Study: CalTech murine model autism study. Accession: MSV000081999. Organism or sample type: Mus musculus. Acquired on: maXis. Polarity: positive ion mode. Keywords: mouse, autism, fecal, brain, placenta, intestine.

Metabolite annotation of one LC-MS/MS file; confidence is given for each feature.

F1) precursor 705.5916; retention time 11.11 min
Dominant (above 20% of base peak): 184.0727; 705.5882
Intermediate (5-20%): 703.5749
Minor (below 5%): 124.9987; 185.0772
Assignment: [M+H]+ of SM 34:0;O2, C39H81N2O6P (rule-based lipid annotation).
Annotated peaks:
m/z 705.5882 precursor
m/z 184.0727 C5H15NO4P+
m/z 124.9987 C2H6O4P+

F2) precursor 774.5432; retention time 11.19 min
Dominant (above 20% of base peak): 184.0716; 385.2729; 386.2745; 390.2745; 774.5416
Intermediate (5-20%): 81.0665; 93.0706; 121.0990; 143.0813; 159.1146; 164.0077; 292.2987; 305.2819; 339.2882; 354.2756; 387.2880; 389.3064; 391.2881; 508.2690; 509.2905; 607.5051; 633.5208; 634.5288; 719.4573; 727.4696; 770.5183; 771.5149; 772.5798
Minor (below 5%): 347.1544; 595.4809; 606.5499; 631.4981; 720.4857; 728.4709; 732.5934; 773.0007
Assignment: The ion is C45H77NO7P+. Class: Glycerophospholipids. (p = 0.99).
Annotated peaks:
m/z 774.5416 precursor
m/z 634.5288 C39H73NO3P+
m/z 633.5208 C43H69O3+
m/z 387.2880 C25H39O3+
m/z 385.2729 C25H37O3+
m/z 339.2882 C21H39O3+
m/z 305.2819 C21H37O+
m/z 292.2987 C20H38N+
m/z 184.0716 C5H15NO4P+

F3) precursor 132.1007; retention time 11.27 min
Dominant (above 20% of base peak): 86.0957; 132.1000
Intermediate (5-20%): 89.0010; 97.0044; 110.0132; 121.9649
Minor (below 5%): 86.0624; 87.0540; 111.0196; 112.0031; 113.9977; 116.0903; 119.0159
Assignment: C6H14NO2+; most likely C6H13NO2 as [M+H]+. No structure assigned. Class: Carboxylic acids and derivatives. (p = 0.94).
Annotated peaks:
m/z 132.1000 precursor
m/z 86.0957 C5H12N+
Chance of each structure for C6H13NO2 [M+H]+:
Leucine, CC(C)CC(N)C(=O)O 0.50
Isoleucine, CCC(C)C(N)C(=O)O 0.06
none of these 0.44

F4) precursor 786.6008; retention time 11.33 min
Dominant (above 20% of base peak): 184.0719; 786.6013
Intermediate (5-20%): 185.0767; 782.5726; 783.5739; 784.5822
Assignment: PC 36:2, C44H84NO8P, [M+H]+; phosphatidylcholine by its class-specific fragments.
Annotated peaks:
m/z 786.6013 precursor
m/z 184.0719 C5H15NO4P+

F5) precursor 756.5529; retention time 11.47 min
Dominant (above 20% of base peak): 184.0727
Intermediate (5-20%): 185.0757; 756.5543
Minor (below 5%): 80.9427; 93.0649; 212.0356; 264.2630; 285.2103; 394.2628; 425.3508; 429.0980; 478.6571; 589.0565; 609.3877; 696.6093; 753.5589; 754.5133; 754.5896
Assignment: Fragments are those of a phosphatidylcholine. Mass fits PC 34:3, C42H78NO8P, as [M+H]+.
Annotated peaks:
m/z 756.5543 precursor
m/z 184.0727 C5H15NO4P+

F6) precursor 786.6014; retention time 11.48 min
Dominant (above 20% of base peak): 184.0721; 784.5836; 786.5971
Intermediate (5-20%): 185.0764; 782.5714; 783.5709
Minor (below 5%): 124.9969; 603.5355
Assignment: phosphatidylcholine; PC 36:2; C44H84NO8P; [M+H]+.
Annotated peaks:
m/z 786.5971 precursor
m/z 184.0721 C5H15NO4P+

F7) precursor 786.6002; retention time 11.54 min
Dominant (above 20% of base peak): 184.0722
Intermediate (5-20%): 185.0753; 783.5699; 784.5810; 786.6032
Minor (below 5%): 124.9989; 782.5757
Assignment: Level 3: PC 36:2 | C44H84NO8P | [M+H]+.
Annotated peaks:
m/z 786.6032 precursor
m/z 184.0722 C5H15NO4P+
m/z 124.9989 C2H6O4P+

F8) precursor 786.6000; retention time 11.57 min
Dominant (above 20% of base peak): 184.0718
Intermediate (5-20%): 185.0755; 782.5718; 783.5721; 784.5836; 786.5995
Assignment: Lipid: PC 36:2 (C44H84NO8P, [M+H]+). Only the total of carbons and double bonds is known.
Annotated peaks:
m/z 786.5995 precursor
m/z 184.0718 C5H15NO4P+

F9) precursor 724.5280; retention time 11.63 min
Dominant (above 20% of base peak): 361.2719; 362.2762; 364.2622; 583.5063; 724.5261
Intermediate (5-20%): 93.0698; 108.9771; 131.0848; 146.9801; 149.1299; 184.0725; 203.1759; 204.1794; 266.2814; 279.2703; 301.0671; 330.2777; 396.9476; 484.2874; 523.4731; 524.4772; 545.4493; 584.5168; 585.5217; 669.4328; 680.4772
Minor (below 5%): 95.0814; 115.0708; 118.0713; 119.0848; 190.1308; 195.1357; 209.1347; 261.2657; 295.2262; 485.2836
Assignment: The ion is C41H75NO7P+. Class: Glycerophospholipids. (p = 0.99).
Annotated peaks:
m/z 724.5261 precursor
m/z 583.5063 C39H67O3+
m/z 364.2622 C25H34NO+
m/z 361.2719 C23H37O3+
m/z 330.2777 C22H36NO+
m/z 295.2262 C18H31O3+
m/z 266.2814 C18H36N+
m/z 195.1357 C12H19O2+
m/z 184.0725 C5H15NO4P+
m/z 131.0848 C10H11+
m/z 119.0848 C9H11+
m/z 93.0698 C7H9+

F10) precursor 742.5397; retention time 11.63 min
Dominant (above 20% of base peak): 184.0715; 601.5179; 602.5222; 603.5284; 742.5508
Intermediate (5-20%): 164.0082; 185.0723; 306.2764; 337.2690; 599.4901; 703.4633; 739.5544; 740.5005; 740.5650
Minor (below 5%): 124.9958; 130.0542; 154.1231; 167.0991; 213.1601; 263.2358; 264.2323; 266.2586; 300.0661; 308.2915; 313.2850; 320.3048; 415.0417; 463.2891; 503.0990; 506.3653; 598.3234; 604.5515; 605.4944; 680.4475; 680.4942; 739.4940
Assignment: The ion is C41H77NO8P+. Class: Glycerophospholipids. (p = 0.99).
Annotated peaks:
m/z 680.4942 C39H71NO6P+
m/z 603.5284 C39H71O4+
m/z 601.5179 C39H69O4+
m/z 306.2764 C20H36NO+
m/z 184.0715 C5H15NO4P+

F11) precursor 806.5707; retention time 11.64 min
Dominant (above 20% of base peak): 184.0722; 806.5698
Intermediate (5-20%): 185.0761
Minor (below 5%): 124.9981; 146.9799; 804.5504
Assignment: C46H81NO8P+; most likely C46H80NO8P as [M+H]+. No structure assigned. Class: Glycerophospholipids. (p = 0.93).
Annotated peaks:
m/z 806.5698 precursor
m/z 184.0722 C5H15NO4P+
m/z 124.9981 C2H6O4P+

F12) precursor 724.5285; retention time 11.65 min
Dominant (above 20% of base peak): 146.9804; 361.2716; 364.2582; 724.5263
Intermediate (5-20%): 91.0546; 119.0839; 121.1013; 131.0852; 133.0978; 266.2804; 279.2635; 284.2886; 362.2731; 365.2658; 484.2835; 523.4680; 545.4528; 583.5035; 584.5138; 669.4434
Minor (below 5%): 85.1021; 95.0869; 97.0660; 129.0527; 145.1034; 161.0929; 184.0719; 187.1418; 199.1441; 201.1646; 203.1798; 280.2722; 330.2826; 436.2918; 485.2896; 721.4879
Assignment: C41H75NO7P+; most likely C41H74NO7P as [M+H]+. No structure assigned. Class: Glycerophospholipids. (p = 0.97).
Annotated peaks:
m/z 724.5263 precursor
m/z 584.5138 C35H71NO3P+
m/z 583.5035 C39H67O3+
m/z 545.4528 C35H61O4+
m/z 523.4680 C33H63O4+
m/z 365.2658 C22H37O4+
m/z 364.2582 C18H39NO4P+
m/z 361.2716 C23H37O3+
m/z 184.0719 C5H15NO4P+
m/z 131.0852 C10H11+
m/z 121.1013 C9H13+
m/z 119.0839 C9H11+
m/z 91.0546 C7H7+

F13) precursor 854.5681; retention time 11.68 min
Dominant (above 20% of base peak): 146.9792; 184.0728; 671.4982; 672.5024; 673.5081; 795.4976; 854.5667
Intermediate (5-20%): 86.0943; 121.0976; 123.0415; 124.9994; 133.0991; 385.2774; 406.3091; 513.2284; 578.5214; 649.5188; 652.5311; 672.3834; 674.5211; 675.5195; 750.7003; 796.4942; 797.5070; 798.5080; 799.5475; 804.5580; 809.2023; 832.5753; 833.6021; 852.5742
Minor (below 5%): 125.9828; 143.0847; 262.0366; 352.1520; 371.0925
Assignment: The ion is C48H82NNaO8P+. Class: Glycerophospholipids. (p = 0.97).
Annotated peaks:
m/z 854.5667 precursor
m/z 798.5080 C45H76NaO8P+•
m/z 796.4942 C45H74NaO8P+•
m/z 406.3091 C28H40NO+
m/z 143.0847 C11H11+
m/z 123.0415 C5H8NaO2+

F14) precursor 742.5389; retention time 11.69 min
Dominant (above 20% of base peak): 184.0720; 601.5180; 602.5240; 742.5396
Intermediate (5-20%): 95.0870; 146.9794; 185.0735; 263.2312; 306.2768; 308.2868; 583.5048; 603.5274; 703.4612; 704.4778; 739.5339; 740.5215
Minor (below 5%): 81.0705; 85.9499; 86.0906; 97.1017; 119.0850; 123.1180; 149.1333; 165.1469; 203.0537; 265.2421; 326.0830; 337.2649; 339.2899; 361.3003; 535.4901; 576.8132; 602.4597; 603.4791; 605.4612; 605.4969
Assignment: The ion is C41H77NO8P+. Class: Glycerophospholipids. (p = 0.99).
Annotated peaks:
m/z 742.5396 precursor
m/z 601.5180 C39H69O4+
m/z 583.5048 C39H67O3+
m/z 306.2768 C20H36NO+
m/z 184.0720 C5H15NO4P+

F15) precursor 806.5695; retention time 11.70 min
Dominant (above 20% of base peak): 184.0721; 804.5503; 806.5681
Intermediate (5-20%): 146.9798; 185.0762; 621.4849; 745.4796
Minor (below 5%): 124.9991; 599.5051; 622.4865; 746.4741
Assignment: C46H81NO8P+; most likely C46H80NO8P as [M+H]+. No structure assigned. Class: Glycerophospholipids. (p = 0.94).
Annotated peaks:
m/z 806.5681 precursor
m/z 184.0721 C5H15NO4P+

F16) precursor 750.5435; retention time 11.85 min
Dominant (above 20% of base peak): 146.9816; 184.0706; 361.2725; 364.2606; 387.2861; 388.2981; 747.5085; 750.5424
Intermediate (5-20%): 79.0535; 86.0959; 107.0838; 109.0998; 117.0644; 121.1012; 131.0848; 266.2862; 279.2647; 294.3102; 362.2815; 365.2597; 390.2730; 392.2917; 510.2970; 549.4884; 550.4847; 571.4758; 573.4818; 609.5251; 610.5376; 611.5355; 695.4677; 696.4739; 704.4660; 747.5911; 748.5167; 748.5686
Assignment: The ion is C43H77NO7P+. Class: Glycerophospholipids. (p = 0.92).
Annotated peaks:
m/z 750.5424 precursor
m/z 611.5355 C41H71O3+
m/z 573.4818 C37H65O4+
m/z 549.4884 C38H63NO+•
m/z 510.2970 C27H45NO6P+
m/z 390.2730 C20H41NO4P+
m/z 388.2981 C28H38N+
m/z 387.2861 C25H39O3+
m/z 361.2725 C23H37O3+
m/z 131.0848 C10H11+
m/z 121.1012 C9H13+
m/z 109.0998 C8H13+
m/z 86.0959 C5H12N+
m/z 79.0535 C6H7+

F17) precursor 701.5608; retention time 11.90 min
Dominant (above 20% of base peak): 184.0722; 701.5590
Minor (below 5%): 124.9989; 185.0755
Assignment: Level 3: SM 34:2;O2 | C39H77N2O6P | [M+H]+.
Annotated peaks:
m/z 701.5590 precursor
m/z 184.0722 C5H15NO4P+
m/z 124.9989 C2H6O4P+

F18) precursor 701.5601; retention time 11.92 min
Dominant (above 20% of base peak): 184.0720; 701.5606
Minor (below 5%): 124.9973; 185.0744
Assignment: [M+H]+ of SM 34:2;O2, C39H77N2O6P. (p = 0.99).
Annotated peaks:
m/z 701.5606 precursor
m/z 184.0720 C5H15NO4P+
